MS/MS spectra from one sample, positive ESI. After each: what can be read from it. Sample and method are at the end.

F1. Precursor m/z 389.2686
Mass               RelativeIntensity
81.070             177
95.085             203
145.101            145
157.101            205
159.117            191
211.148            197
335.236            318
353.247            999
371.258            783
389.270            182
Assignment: Ion formula C24H37O4+; adduct and structure open. Estimated probability 1.00. Eluted at 4.5 min.
Peak formulas, by exact mass: 81.070: C6H9+; 95.085: C7H11+; 145.101: C11H13+; 157.101: C12H13+; 159.117: C12H15+; 211.148: C16H19+; 335.236: C24H31O+ (loss of 3 H2O); 353.247: C24H33O2+ (loss of 2 H2O); 371.258: C24H35O3+ (loss of H2O); 389.270: C24H37O4+ precursor

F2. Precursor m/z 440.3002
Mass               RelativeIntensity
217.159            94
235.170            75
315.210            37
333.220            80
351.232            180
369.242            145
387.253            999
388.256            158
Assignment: Ion C24H42NO6+, likely [M+NH4]+ of C24H38O6; structure open. Estimated probability 0.97. Eluted at 4.5 min.
Structure candidates for C24H38O6 [M+NH4]+, most likely first: CC(CCC(=O)O)C1CCC2C3C(O)CC4CC(O)CCC4(C)C3C(=O)C(O)C12C 0.10; CC(CCC(=O)O)C1CCC2C3C(=O)C(O)C4CC(O)CCC4(C)C3CC(O)C12C 0.08; Monoketocholic acid, CC(CCC(=O)O)C1CCC2C3C(O)CC4CC(O)CC(=O)C4(C)C3CC(O)C12C 0.04; CC(CCC(=O)O)C1CCC2C3C(O)CC4CC(=O)C(O)CC4(C)C3CC(O)C12C 0.03; none of these 0.75
Peak formulas, by exact mass: 217.159: C15H21O+; 235.170: C15H23O2+; 351.232: C24H31O2+ (loss of H11NO4); 369.242: C24H33O3+ (loss of H9NO3); 387.253: C24H35O4+ (loss of 2 H2O + NH3)

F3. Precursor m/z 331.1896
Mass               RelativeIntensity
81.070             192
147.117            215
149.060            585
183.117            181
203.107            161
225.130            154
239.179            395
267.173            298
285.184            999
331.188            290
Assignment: Ion C20H27O4+, likely [M+H]+ of C20H26O4; structure open. Estimated probability 0.82. Eluted at 4.5 min.
Structure candidates for C20H26O4 [M+H]+, most likely first: C=C1CC23CC1CCC2C1(CCCC2(C)C(=O)OCC21)COC3=O 0.04; CC1CC2OC(=O)C3=CCCC(C1(C)CCC1=CCOC1=O)C32C 0.04; C=C1CC23CC1CCC2C12CCCC(C)(COC1=O)C2C3C(=O)O 0.03; none of these 0.89
Peak formulas, by exact mass: 81.070: C6H9+; 147.117: C11H15+; 149.060: C9H9O2+; 183.117: C14H15+; 203.107: C13H15O2+; 239.179: C18H23+ (loss of C2H4O4); 267.173: C19H23O+ (loss of CH2O2 + H2O); 285.184: C19H25O2+ (loss of CH2O2); 331.188: C20H27O4+ precursor

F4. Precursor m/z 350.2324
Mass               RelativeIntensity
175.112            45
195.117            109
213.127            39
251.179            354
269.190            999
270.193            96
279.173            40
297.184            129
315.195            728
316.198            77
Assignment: Ion formula C20H32NO4+; adduct and structure open. Estimated probability 1.00. Eluted at 4.6 min.
Peak formulas, by exact mass: 175.112: C12H15O+; 251.179: C19H23+ (loss of CH9NO4); 269.190: C19H25O+ (loss of CH7NO3); 297.184: C20H25O2+ (loss of 2 H2O + NH3); 315.195: C20H27O3+ (loss of H2O + NH3)

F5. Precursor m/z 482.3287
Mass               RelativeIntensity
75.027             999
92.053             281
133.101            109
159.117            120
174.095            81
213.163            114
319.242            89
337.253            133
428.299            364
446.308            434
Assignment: Ion C27H48NO4S+, likely [M+H]+ of C27H47NO4S; structure open. Estimated probability 0.95. Eluted at 4.6 min.
Structure candidates for C27H47NO4S [M+H]+, most likely first: CSCCNC(=O)CCC(C)C1CCC2C3C(O)CC4CC(O)CCC4(C)C3CC(O)C12C 0.45; CSCCNC(=O)CCC(C)C1CCC2C3C(O)C(O)C4CC(O)CCC4(C)C3CCC12C 0.14; CSCCNC(=O)CCC(C)C1C(O)CC2C3C(O)CC4CC(O)CCC4(C)C3CCC21C (in silico) 0.03; none of these 0.38
Peak formulas, by exact mass: 75.027: C3H7S+; 92.053: C3H10NS+; 133.101: C10H13+; 159.117: C12H15+; 174.095: C8H16NOS+; 213.163: C16H21+; 319.242: C24H31+; 337.253: C24H33O+; 428.299: C27H42NOS+ (loss of 3 H2O); 446.308: C27H44NO2S+ (loss of 2 H2O)

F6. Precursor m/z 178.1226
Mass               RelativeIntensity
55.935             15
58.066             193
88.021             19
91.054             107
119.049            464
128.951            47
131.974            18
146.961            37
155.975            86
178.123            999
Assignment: Ion formula C11H16NO+; adduct and structure open. Estimated probability 1.00. Eluted at 4.7 min.
Structure candidates for C11H16NO [M]+, most likely first: (2-formylphenyl)methyl-trimethylazanium, C[N+](C)(C)Cc1ccccc1C=O 0.28; trimethyl(phenacyl)azanium, C[N+](C)(C)CC(=O)c1ccccc1 0.17; (3-formylphenyl)methyl-trimethylazanium, C[N+](C)(C)Cc1cccc(C=O)c1 0.11; (4-formylphenyl)methyl-trimethylazanium, C[N+](C)(C)Cc1ccc(C=O)cc1 0.07; none of these 0.37
Peak formulas, by exact mass: 58.066: C3H8N+; 91.054: C7H7+ (loss of C4H9NO); 119.049: C8H7O+ (loss of C3H9N); 178.123: C11H16NO+ precursor

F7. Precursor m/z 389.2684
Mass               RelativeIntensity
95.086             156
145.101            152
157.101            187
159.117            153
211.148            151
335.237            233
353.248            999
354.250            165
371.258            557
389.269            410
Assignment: Ion formula C24H37O4+; adduct and structure open. Likely class: Steroids and steroid derivatives. Estimated probability 1.00. Eluted at 4.7 min.
Peak formulas, by exact mass: 95.086: C7H11+; 145.101: C11H13+; 157.101: C12H13+; 159.117: C12H15+; 211.148: C16H19+; 335.237: C24H31O+ (loss of 3 H2O); 353.248: C24H33O2+ (loss of 2 H2O); 371.258: C24H35O3+ (loss of H2O); 389.269: C24H37O4+ precursor

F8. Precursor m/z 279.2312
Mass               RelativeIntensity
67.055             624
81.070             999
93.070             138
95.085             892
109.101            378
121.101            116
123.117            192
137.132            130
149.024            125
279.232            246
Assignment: Ion formula C18H31O2+; adduct and structure open. May be an in-source fragment. Estimated probability 1.00. Eluted at 4.7 min.
Peak formulas, by exact mass: 67.055: C5H7+; 81.070: C6H9+; 93.070: C7H9+; 95.085: C7H11+; 109.101: C8H13+; 121.101: C9H13+; 123.117: C9H15+; 137.132: C10H17+; 279.232: C18H31O2+ precursor

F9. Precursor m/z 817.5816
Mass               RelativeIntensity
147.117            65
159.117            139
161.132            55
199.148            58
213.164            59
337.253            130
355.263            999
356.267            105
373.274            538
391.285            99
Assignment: Ion formula C48H81O10+; adduct and structure open. Estimated probability 1.00. Eluted at 4.7 min.
Structure candidates for C24H40O5 [2M+H]+, most likely first: Muricholic acid, CC(CCC(=O)O)C1CCC2C3C(O)C(O)C4CC(O)CCC4(C)C3CCC12C 0.30; none of these 0.70
Peak formulas, by exact mass: 147.117: C11H15+; 159.117: C12H15+; 161.132: C12H17+; 199.148: C15H19+; 213.164: C16H21+; 337.253: C24H33O+; 355.263: C24H35O2+; 373.274: C24H37O3+; 391.285: C24H39O4+

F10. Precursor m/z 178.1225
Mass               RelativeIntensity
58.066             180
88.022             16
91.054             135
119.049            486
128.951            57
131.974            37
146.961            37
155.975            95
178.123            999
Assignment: Ion formula C11H16NO+; adduct and structure open. Estimated probability 1.00. Eluted at 4.9 min.
Structure candidates for C11H16NO [M]+, most likely first: (2-formylphenyl)methyl-trimethylazanium, C[N+](C)(C)Cc1ccccc1C=O 0.28; trimethyl(phenacyl)azanium, C[N+](C)(C)CC(=O)c1ccccc1 0.17; (3-formylphenyl)methyl-trimethylazanium, C[N+](C)(C)Cc1cccc(C=O)c1 0.11; (4-formylphenyl)methyl-trimethylazanium, C[N+](C)(C)Cc1ccc(C=O)cc1 0.07; none of these 0.37
Peak formulas, by exact mass: 58.066: C3H8N+; 91.054: C7H7+ (loss of C4H9NO); 119.049: C8H7O+ (loss of C3H9N); 178.123: C11H16NO+ precursor

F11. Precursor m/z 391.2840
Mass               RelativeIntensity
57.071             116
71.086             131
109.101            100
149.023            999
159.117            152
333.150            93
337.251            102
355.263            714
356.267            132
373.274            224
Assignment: Ion formula C24H39O4+; adduct and structure open. Estimated probability 1.00. Eluted at 4.9 min.
Peak formulas, by exact mass: 57.071: C4H9+; 71.086: C5H11+; 109.101: C8H13+; 149.023: C8H5O3+; 159.117: C12H15+; 337.251: C24H33O+ (loss of 3 H2O); 355.263: C24H35O2+ (loss of 2 H2O); 373.274: C24H37O3+ (loss of H2O)

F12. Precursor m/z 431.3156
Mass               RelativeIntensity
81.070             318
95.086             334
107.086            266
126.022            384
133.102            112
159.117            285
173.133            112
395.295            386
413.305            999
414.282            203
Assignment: Ion formula C27H43O4+; adduct and structure open. Estimated probability 0.97. Eluted at 5.0 min.
Structure candidates for C27H42O4 [M+H]+, most likely first: 3beta-hydroxycholest-5-en-7-one-26-oate, CC(CCCC(C)C1CCC2C3C(=O)C=C4CC(O)CCC4(C)C3CCC12C)C(=O)O 0.07; CC1=C(CCC(C)CO)OC2CC3C4CCC5CC(O)CCC5(C)C4CC(=O)C3(C)C12 0.03; none of these 0.90
Peak formulas, by exact mass: 81.070: C6H9+; 95.086: C7H11+; 107.086: C8H11+; 133.102: C10H13+; 159.117: C12H15+; 173.133: C13H17+; 395.295: C27H39O2+ (loss of 2 H2O); 413.305: C27H41O3+ (loss of H2O)

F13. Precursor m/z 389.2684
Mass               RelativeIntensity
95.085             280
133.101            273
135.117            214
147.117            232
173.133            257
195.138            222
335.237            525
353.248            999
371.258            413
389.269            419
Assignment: Ion formula C24H37O4+; adduct and structure open. Estimated probability 1.00. Eluted at 5.0 min.
Peak formulas, by exact mass: 95.085: C7H11+; 133.101: C10H13+; 135.117: C10H15+; 147.117: C11H15+; 173.133: C13H17+; 195.138: C12H19O2+; 335.237: C24H31O+ (loss of 3 H2O); 353.248: C24H33O2+ (loss of 2 H2O); 371.258: C24H35O3+ (loss of H2O); 389.269: C24H37O4+ precursor

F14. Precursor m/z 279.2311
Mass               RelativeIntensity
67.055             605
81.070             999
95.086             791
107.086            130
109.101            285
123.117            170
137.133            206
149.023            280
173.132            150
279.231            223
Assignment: Ion formula C18H31O2+; adduct and structure open. Estimated probability 1.00. Eluted at 5.1 min.
Peak formulas, by exact mass: 67.055: C5H7+; 81.070: C6H9+; 95.086: C7H11+; 107.086: C8H11+; 109.101: C8H13+; 123.117: C9H15+; 137.133: C10H17+; 279.231: C18H31O2+ precursor

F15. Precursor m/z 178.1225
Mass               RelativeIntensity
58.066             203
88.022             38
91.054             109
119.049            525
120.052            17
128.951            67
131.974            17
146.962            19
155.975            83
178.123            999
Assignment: Ion formula C11H16NO+; adduct and structure open. Estimated probability 1.00. Eluted at 5.1 min.
Structure candidates for C11H16NO [M]+, most likely first: (3-formylphenyl)methyl-trimethylazanium, C[N+](C)(C)Cc1cccc(C=O)c1 0.34; (2-formylphenyl)methyl-trimethylazanium, C[N+](C)(C)Cc1ccccc1C=O 0.27; trimethyl(phenacyl)azanium, C[N+](C)(C)CC(=O)c1ccccc1 0.16; (4-formylphenyl)methyl-trimethylazanium, C[N+](C)(C)Cc1ccc(C=O)cc1 0.04; none of these 0.19
Peak formulas, by exact mass: 58.066: C3H8N+; 91.054: C7H7+ (loss of C4H9NO); 119.049: C8H7O+ (loss of C3H9N); 178.123: C11H16NO+ precursor

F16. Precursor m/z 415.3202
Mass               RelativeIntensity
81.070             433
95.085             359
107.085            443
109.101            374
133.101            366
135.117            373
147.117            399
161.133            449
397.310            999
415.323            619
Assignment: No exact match. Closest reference: Muricholic acid, CC(CCC(=O)O)C1CCC2C3C(O)C(O)C4CC(O)CCC4(C)C3CCC12C ([M+H-2H2O]+ 373.2737), shifted by +42.0470 (+C3H6). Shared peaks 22, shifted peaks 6. Ion formula C27H43O3+. The scaffold is a hypothesis. Eluted at 5.2 min.
Peak formulas, by exact mass: 81.070: C6H9+; 95.085: C7H11+; 107.085: C8H11+; 109.101: C8H13+; 133.101: C10H13+; 135.117: C10H15+; 147.117: C11H15+; 161.133: C12H17+; 397.310: C27H41O2+ (loss of H2O); 415.323: C27H43O3+ precursor

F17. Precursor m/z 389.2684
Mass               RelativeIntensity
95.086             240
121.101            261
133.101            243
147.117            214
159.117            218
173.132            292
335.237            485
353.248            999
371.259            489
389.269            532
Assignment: Ion formula C24H37O4+; adduct and structure open. Likely class: Steroids and steroid derivatives. Estimated probability 1.00. Eluted at 5.2 min.
Structure candidates, most likely first: CC(CCC(=O)O)C1CCC2C3C(=O)C(O)C4CC(O)CCC4(C)C3CCC12C as [M+H-H2O]+ 0.30; 9(11),(5beta)-Cholenic acid-3alpha-ol-12-one, CC(CCC(=O)O)C1CCC2C3CCC4CC(O)CCC4(C)C3=CC(=O)C12C as [M+H]+ 0.07; 3beta-Hydroxy-11-oxo-5beta-chol-8-en-24-oic Acid, CC(CCC(=O)O)C1CCC2C3=C(C(=O)CC21C)C1(C)CCC(O)CC1CC3 as [M+H]+ 0.05; 3,6-Diketocholanic acid, CC(CCC(=O)O)C1CCC2C3CC(=O)C4CC(=O)CCC4(C)C3CCC12C as [M+H]+ 0.04; none of these 0.54
Peak formulas, by exact mass: 95.086: C7H11+; 121.101: C9H13+; 133.101: C10H13+; 147.117: C11H15+; 159.117: C12H15+; 173.132: C13H17+; 335.237: C24H31O+ (loss of 3 H2O); 353.248: C24H33O2+ (loss of 2 H2O); 371.259: C24H35O3+ (loss of H2O); 389.269: C24H37O4+ precursor

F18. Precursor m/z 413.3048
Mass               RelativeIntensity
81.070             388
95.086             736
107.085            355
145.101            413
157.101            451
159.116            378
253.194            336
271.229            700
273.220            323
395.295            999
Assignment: Ion formula C27H41O3+; adduct and structure open. Estimated probability 0.92. Eluted at 5.2 min.
Peak formulas, by exact mass: 81.070: C6H9+; 95.086: C7H11+; 107.085: C8H11+; 145.101: C11H13+; 157.101: C12H13+; 159.116: C12H15+; 273.220: C19H29O+; 395.295: C27H39O2+ (loss of H2O)

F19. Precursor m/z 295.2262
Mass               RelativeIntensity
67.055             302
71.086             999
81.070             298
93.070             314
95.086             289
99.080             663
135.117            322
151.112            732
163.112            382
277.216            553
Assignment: Ion formula C18H31O3+; adduct and structure open. Estimated probability 1.00. Eluted at 5.3 min.
Peak formulas, by exact mass: 67.055: C5H7+; 71.086: C5H11+; 81.070: C6H9+; 93.070: C7H9+; 95.086: C7H11+; 99.080: C6H11O+; 135.117: C10H15+; 151.112: C10H15O+; 163.112: C11H15O+; 277.216: C18H29O2+ (loss of H2O)

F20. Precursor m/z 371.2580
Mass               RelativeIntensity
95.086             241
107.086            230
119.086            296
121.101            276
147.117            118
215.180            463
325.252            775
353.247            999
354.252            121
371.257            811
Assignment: Ion formula C24H35O3+; adduct and structure open. Estimated probability 1.00. Eluted at 5.4 min.
Peak formulas, by exact mass: 95.086: C7H11+; 107.086: C8H11+; 119.086: C9H11+; 121.101: C9H13+; 147.117: C11H15+; 215.180: C16H23+; 325.252: C23H33O+ (loss of CH2O2); 353.247: C24H33O2+ (loss of H2O); 371.257: C24H35O3+ precursor

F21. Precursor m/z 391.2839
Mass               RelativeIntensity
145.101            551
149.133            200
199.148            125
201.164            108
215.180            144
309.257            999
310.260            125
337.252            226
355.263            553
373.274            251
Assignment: [M+H]+, C24H38O4, CC(CCC(=O)O)C1CCC2C3CCC4CC(O)CCC4(C)C3CC(=O)C12C, 12-Ketolithocholic acid [level 2]. Eluted at 5.4 min.
Peak formulas, by exact mass: 145.101: C11H13+; 149.133: C11H17+; 199.148: C15H19+; 201.164: C15H21+; 215.180: C16H23+; 309.257: C23H33+ (loss of CH6O4); 337.252: C24H33O+ (loss of 3 H2O); 355.263: C24H35O2+ (loss of 2 H2O); 373.274: C24H37O3+ (loss of H2O)

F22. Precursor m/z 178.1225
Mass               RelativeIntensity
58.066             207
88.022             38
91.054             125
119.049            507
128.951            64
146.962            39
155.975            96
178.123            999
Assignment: Ion formula C11H16NO+; adduct and structure open. Estimated probability 1.00. Eluted at 5.5 min.
Structure candidates for C11H16NO [M]+, most likely first: (3-formylphenyl)methyl-trimethylazanium, C[N+](C)(C)Cc1cccc(C=O)c1 0.34; (2-formylphenyl)methyl-trimethylazanium, C[N+](C)(C)Cc1ccccc1C=O 0.27; trimethyl(phenacyl)azanium, C[N+](C)(C)CC(=O)c1ccccc1 0.16; (4-formylphenyl)methyl-trimethylazanium, C[N+](C)(C)Cc1ccc(C=O)cc1 0.04; none of these 0.19
Peak formulas, by exact mass: 58.066: C3H8N+; 91.054: C7H7+ (loss of C4H9NO); 119.049: C8H7O+ (loss of C3H9N); 178.123: C11H16NO+ precursor

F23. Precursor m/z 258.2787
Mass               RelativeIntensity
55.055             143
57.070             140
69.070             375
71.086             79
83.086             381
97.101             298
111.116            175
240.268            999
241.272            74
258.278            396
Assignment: Ion C16H36NO+, likely [M+H]+ of C16H35NO; structure open. Estimated probability 0.98. Eluted at 5.5 min.
Structure candidates for C16H35NO [M+H]+, most likely first: 1-aminohexadecan-2-ol, CCCCCCCCCCCCCCC(O)CN 0.22; CCCCCCCCCCCCC(O)CCCN (in silico) 0.03; none of these 0.75
Peak formulas, by exact mass: 55.055: C4H7+; 57.070: C4H9+; 69.070: C5H9+; 71.086: C5H11+; 83.086: C6H11+; 97.101: C7H13+; 111.116: C8H15+; 240.268: C16H34N+ (loss of H2O); 258.278: C16H36NO+ precursor

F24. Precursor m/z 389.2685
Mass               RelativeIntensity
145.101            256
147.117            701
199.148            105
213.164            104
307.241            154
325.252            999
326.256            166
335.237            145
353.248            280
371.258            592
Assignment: Ion formula C24H37O4+; adduct and structure open. Estimated probability 1.00. Eluted at 5.5 min.
Peak formulas, by exact mass: 145.101: C11H13+; 147.117: C11H15+; 199.148: C15H19+; 213.164: C16H21+; 307.241: C23H31+ (loss of CH6O4); 325.252: C23H33O+ (loss of CH2O2 + H2O); 335.237: C24H31O+ (loss of 3 H2O); 353.248: C24H33O2+ (loss of 2 H2O); 371.258: C24H35O3+ (loss of H2O)

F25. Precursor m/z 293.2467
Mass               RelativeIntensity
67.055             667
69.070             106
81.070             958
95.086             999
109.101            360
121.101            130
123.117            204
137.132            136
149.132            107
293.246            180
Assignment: Ion formula C19H33O2+; adduct and structure open. Estimated probability 1.00. Eluted at 5.7 min.
Peak formulas, by exact mass: 67.055: C5H7+; 69.070: C5H9+; 81.070: C6H9+; 95.086: C7H11+; 109.101: C8H13+; 121.101: C9H13+; 123.117: C9H15+; 137.132: C10H17+; 149.132: C11H17+; 293.246: C19H33O2+ precursor

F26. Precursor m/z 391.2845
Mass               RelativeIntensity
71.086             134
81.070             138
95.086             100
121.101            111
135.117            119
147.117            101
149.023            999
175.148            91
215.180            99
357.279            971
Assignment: Ion formula C24H39O4+; adduct and structure open. May be an in-source fragment. Estimated probability 1.00. Eluted at 5.7 min.
Peak formulas, by exact mass: 71.086: C5H11+; 81.070: C6H9+; 95.086: C7H11+; 121.101: C9H13+; 135.117: C10H15+; 147.117: C11H15+; 149.023: C8H5O3+; 175.148: C13H19+; 215.180: C16H23+

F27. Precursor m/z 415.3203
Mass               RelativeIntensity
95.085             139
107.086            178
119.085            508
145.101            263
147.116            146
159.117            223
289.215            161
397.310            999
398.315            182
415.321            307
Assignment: Ion formula C27H43O3+; adduct and structure open. Estimated probability 1.00. Eluted at 5.8 min.
Peak formulas, by exact mass: 95.085: C7H11+; 107.086: C8H11+; 119.085: C9H11+; 145.101: C11H13+; 147.116: C11H15+; 159.117: C12H15+; 289.215: C19H29O2+; 397.310: C27H41O2+ (loss of H2O); 415.321: C27H43O3+ precursor

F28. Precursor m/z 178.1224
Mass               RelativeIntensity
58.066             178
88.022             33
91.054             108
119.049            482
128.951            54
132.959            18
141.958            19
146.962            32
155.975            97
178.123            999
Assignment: Ion formula C11H16NO+; adduct and structure open. Estimated probability 1.00. Eluted at 5.8 min.
Structure candidates for C11H16NO [M]+, most likely first: (2-formylphenyl)methyl-trimethylazanium, C[N+](C)(C)Cc1ccccc1C=O 0.28; trimethyl(phenacyl)azanium, C[N+](C)(C)CC(=O)c1ccccc1 0.17; (3-formylphenyl)methyl-trimethylazanium, C[N+](C)(C)Cc1cccc(C=O)c1 0.11; (4-formylphenyl)methyl-trimethylazanium, C[N+](C)(C)Cc1ccc(C=O)cc1 0.07; none of these 0.37
Peak formulas, by exact mass: 58.066: C3H8N+; 91.054: C7H7+ (loss of C4H9NO); 119.049: C8H7O+ (loss of C3H9N); 178.123: C11H16NO+ precursor

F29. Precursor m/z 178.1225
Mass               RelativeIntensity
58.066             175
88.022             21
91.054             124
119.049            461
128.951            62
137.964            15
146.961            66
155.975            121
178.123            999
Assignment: Ion formula C11H16NO+; adduct and structure open. Estimated probability 1.00. Eluted at 6.0 min.
Structure candidates for C11H16NO [M]+, most likely first: (2-formylphenyl)methyl-trimethylazanium, C[N+](C)(C)Cc1ccccc1C=O 0.28; trimethyl(phenacyl)azanium, C[N+](C)(C)CC(=O)c1ccccc1 0.17; (3-formylphenyl)methyl-trimethylazanium, C[N+](C)(C)Cc1cccc(C=O)c1 0.11; (4-formylphenyl)methyl-trimethylazanium, C[N+](C)(C)Cc1ccc(C=O)cc1 0.07; none of these 0.37
Peak formulas, by exact mass: 58.066: C3H8N+; 91.054: C7H7+ (loss of C4H9NO); 119.049: C8H7O+ (loss of C3H9N); 178.123: C11H16NO+ precursor

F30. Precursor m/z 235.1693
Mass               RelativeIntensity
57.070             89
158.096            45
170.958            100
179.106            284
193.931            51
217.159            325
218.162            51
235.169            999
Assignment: Ion C15H23O2+, likely [M+H]+ of C15H22O2; structure open. Estimated probability 0.96. Eluted at 6.1 min.
Structure candidates for C15H22O2 [M+H]+, most likely first: 3,5-Di-tert-butylbenzoic acid, CC(C)(C)c1cc(C(=O)O)cc(C(C)(C)C)c1 0.08; 3,5-Di-tert-butylsalicylaldehyde, CC(C)(C)c1cc(C=O)c(O)c(C(C)(C)C)c1 0.03; none of these 0.89
Peak formulas, by exact mass: 57.070: C4H9+; 179.106: C11H15O2+ (loss of C4H8); 217.159: C15H21O+ (loss of H2O); 235.169: C15H23O2+ precursor

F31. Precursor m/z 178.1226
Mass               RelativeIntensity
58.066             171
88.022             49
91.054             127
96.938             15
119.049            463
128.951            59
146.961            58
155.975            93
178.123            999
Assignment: Ion formula C11H16NO+; adduct and structure open. Estimated probability 1.00. Eluted at 6.2 min.
Structure candidates for C11H16NO [M]+, most likely first: (2-formylphenyl)methyl-trimethylazanium, C[N+](C)(C)Cc1ccccc1C=O 0.28; trimethyl(phenacyl)azanium, C[N+](C)(C)CC(=O)c1ccccc1 0.17; (3-formylphenyl)methyl-trimethylazanium, C[N+](C)(C)Cc1cccc(C=O)c1 0.11; (4-formylphenyl)methyl-trimethylazanium, C[N+](C)(C)Cc1ccc(C=O)cc1 0.07; none of these 0.37
Peak formulas, by exact mass: 58.066: C3H8N+; 91.054: C7H7+ (loss of C4H9NO); 119.049: C8H7O+ (loss of C3H9N); 178.123: C11H16NO+ precursor

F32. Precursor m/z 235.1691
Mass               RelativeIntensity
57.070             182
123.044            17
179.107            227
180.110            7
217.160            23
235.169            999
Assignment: Ion formula C15H23O2+; adduct and structure open. Estimated probability 1.00. Eluted at 6.3 min.
Peak formulas, by exact mass: 57.070: C4H9+; 123.044: C7H7O2+; 179.107: C11H15O2+ (loss of C4H8); 217.160: C15H21O+ (loss of H2O); 235.169: C15H23O2+ precursor

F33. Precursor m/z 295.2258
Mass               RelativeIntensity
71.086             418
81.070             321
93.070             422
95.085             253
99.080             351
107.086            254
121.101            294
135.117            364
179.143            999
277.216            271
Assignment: FA 18:3;O, C18H30O3, [M+H]+ (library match). The places of the oxygens and of any double bond are not determined. Eluted at 6.4 min.
Peak formulas, by exact mass: 71.086: C5H11+; 81.070: C6H9+; 93.070: C7H9+; 95.085: C7H11+; 99.080: C6H11O+; 107.086: C8H11+; 121.101: C9H13+; 135.117: C10H15+; 179.143: C12H19O+; 277.216: C18H29O2+ (loss of H2O)

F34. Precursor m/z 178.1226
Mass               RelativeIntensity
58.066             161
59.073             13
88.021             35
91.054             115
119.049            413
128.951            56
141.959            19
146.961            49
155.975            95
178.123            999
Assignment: Ion formula C11H16NO+; adduct and structure open. Estimated probability 1.00. Eluted at 6.5 min.
Structure candidates for C11H16NO [M]+, most likely first: trimethyl(phenacyl)azanium, C[N+](C)(C)CC(=O)c1ccccc1 0.23; (3-formylphenyl)methyl-trimethylazanium, C[N+](C)(C)Cc1cccc(C=O)c1 0.18; (2-formylphenyl)methyl-trimethylazanium, C[N+](C)(C)Cc1ccccc1C=O 0.17; (4-formylphenyl)methyl-trimethylazanium, C[N+](C)(C)Cc1ccc(C=O)cc1 0.04; none of these 0.38
Peak formulas, by exact mass: 58.066: C3H8N+; 91.054: C7H7+ (loss of C4H9NO); 119.049: C8H7O+ (loss of C3H9N); 178.123: C11H16NO+ precursor

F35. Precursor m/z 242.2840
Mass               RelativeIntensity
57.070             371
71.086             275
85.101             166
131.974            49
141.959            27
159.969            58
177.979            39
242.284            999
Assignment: Ion formula C16H36N+; adduct and structure open. Estimated probability 1.00. Eluted at 6.6 min.
Peak formulas, by exact mass: 57.070: C4H9+; 71.086: C5H11+; 85.101: C6H13+; 242.284: C16H36N+ precursor

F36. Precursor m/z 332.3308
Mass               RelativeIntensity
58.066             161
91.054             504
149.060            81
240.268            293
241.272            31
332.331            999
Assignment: Ion formula C23H42N+; adduct and structure open. Estimated probability 1.00. Eluted at 6.7 min.
Peak formulas, by exact mass: 58.066: C3H8N+; 91.054: C7H7+; 240.268: C16H34N+ (loss of C7H8); 332.331: C23H42N+ precursor

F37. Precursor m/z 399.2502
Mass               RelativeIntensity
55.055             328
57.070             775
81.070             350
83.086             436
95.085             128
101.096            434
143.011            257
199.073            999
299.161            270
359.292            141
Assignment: Tri(butoxyethyl)phosphate, CCCCOCCOP(=O)(OCCOCCCC)OCCOCCCC; C18H39O7P, [M+H]+. No standard was run. Estimated probability 0.92. Eluted at 6.7 min.
Structure candidates for C18H39O7P [M+H]+, most likely first: Tri(butoxyethyl)phosphate, CCCCOCCOP(=O)(OCCOCCCC)OCCOCCCC 0.92; none of these 0.08
Peak formulas, by exact mass: 55.055: C4H7+; 57.070: C4H9+; 81.070: C6H9+; 83.086: C6H11+; 95.085: C7H11+; 101.096: C6H13O+; 143.011: C2H8O5P+; 199.073: C6H16O5P+; 299.161: C12H28O6P+

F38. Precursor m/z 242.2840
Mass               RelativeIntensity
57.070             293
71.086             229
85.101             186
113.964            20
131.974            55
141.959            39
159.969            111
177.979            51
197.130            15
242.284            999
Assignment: Ion formula C16H36N+; adduct and structure open. Likely class: Organonitrogen compounds. Estimated probability 1.00. Eluted at 6.8 min.
Peak formulas, by exact mass: 57.070: C4H9+; 71.086: C5H11+; 85.101: C6H13+; 242.284: C16H36N+ precursor

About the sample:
Sample origin: Mus musculus
Instrument: Q Exactive
Preparation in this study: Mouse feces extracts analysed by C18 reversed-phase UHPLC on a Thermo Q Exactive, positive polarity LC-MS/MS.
Sample metadata: material: feces; medium: high-fat diet; genotype: Fpr1 knockout
Project: SEED - Fpr1
MassIVE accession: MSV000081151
